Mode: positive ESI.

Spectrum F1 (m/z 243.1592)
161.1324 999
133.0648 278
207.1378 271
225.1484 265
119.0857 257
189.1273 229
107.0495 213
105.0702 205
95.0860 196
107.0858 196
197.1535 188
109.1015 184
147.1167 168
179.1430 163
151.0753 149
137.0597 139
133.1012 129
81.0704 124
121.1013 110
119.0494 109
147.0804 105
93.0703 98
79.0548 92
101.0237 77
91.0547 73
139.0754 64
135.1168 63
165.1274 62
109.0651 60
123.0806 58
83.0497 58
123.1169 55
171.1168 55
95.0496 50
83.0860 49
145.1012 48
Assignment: Ion C13H23O4+, likely [M+H]+ of C13H22O4; structure open. Retention time: 236 s.
Peak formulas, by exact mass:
79.0548 C6H7+
81.0704 C6H9+
83.0497 C5H7O+
83.0860 C6H11+
91.0547 C7H7+
93.0703 C7H9+
95.0496 C6H7O+
95.0860 C7H11+
101.0237 C4H5O3+
105.0702 C8H9+
107.0495 C7H7O+
107.0858 C8H11+
109.0651 C7H9O+
109.1015 C8H13+
119.0494 C8H7O+
119.0857 C9H11+
121.1013 C9H13+
123.0806 C8H11O+
123.1169 C9H15+
133.0648 C9H9O+
133.1012 C10H13+
135.1168 C10H15+
139.0754 C8H11O2+
145.1012 C11H13+ (C2H10O4 lost)
147.0804 C10H11O+ (C3H12O3 lost)
147.1167 C11H15+ (C2H8O4 lost)
161.1324 C12H17+ (CH6O4 lost)
165.1274 C11H17O+ (C2H6O3 lost)
171.1168 C13H15+ (H8O4 lost)
179.1430 C12H19O+ (CH2O2 + H2O lost)
189.1273 C13H17O+ (3 H2O lost)
197.1535 C12H21O2+ (CH2O2 lost)
207.1378 C13H19O2+ (2 H2O lost)
225.1484 C13H21O3+ (H2O lost)

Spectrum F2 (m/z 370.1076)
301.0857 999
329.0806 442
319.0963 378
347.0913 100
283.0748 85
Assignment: Level 4: C23H16NO4+. Retention time: 231 s.
Peak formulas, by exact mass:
283.0748 C20H11O2+ (C3H5NO2 lost)
301.0857 C20H13O3+ (C3H3NO lost)
329.0806 C21H13O4+ (C2H3N lost)

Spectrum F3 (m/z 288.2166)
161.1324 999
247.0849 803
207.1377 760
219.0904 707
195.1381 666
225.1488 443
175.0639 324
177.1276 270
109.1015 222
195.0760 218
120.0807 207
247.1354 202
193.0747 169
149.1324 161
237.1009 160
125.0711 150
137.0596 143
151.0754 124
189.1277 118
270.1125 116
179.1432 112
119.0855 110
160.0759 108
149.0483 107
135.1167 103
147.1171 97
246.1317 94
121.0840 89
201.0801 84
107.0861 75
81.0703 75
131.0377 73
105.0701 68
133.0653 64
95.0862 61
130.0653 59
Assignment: Composition C15H30NO4+; not identified further. Retention time: 232 s.
Peak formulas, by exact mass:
81.0703 C6H9+
95.0862 C7H11+
105.0701 C8H9+
107.0861 C8H11+
109.1015 C8H13+
119.0855 C9H11+
133.0653 C9H9O+
135.1167 C10H15+
137.0596 C8H9O2+
147.1171 C11H15+
149.1324 C11H17+
151.0754 C9H11O2+
161.1324 C12H17+
177.1276 C12H17O+
179.1432 C12H19O+
189.1277 C13H17O+ (C2H13NO3 lost)
195.1381 C12H19O2+ (C3H11NO2 lost)
207.1377 C13H19O2+ (C2H11NO2 lost)
225.1488 C13H21O3+ (C2H9NO lost)

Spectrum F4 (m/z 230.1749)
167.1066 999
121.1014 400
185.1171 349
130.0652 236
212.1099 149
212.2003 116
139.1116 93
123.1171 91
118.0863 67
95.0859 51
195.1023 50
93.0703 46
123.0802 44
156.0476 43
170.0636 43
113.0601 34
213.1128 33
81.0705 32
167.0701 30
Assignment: Ion C12H24NO3+, likely [M+NH4]+ of C12H20O3; structure open. Retention time: 231 s.
Peak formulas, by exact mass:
93.0703 C7H9+
95.0859 C7H11+
121.1014 C9H13+
123.0802 C8H11O+
123.1171 C9H15+
139.1116 C9H15O+ (C3H9NO2 lost)
167.1066 C10H15O2+ (C2H9NO lost)
185.1171 C10H17O3+ (C2H7N lost)

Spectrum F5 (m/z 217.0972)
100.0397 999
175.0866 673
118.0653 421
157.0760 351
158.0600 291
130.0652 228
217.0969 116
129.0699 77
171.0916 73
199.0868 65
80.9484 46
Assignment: Composition C12H13N2O2+; not identified further. Likely class: Indoles and derivatives. Retention time: 236 s.
Peak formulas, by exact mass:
100.0397 C4H6NO2+
118.0653 C8H8N+ (C4H5NO2 lost)
129.0699 C10H9+ (C2H4N2O2 lost)
130.0652 C9H8N+ (C3H5NO2 lost)
157.0760 C10H9N2+ (C2H4O2 lost)
158.0600 C10H8NO+ (C2H5NO lost)
171.0916 C11H11N2+ (CH2O2 lost)
175.0866 C10H11N2O+ (C2H2O lost)
199.0868 C12H11N2O+ (H2O lost)
217.0969 precursor

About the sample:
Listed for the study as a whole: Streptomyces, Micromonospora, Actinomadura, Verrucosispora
Mass spectrometer: Q Exactive
Extract: ethyl acetate
Method: Q Exactive, C18, positive mode
Medium: medium A1
Material: bacterial culture crude extract
Time: 7 days
Strain: PTE-040
Data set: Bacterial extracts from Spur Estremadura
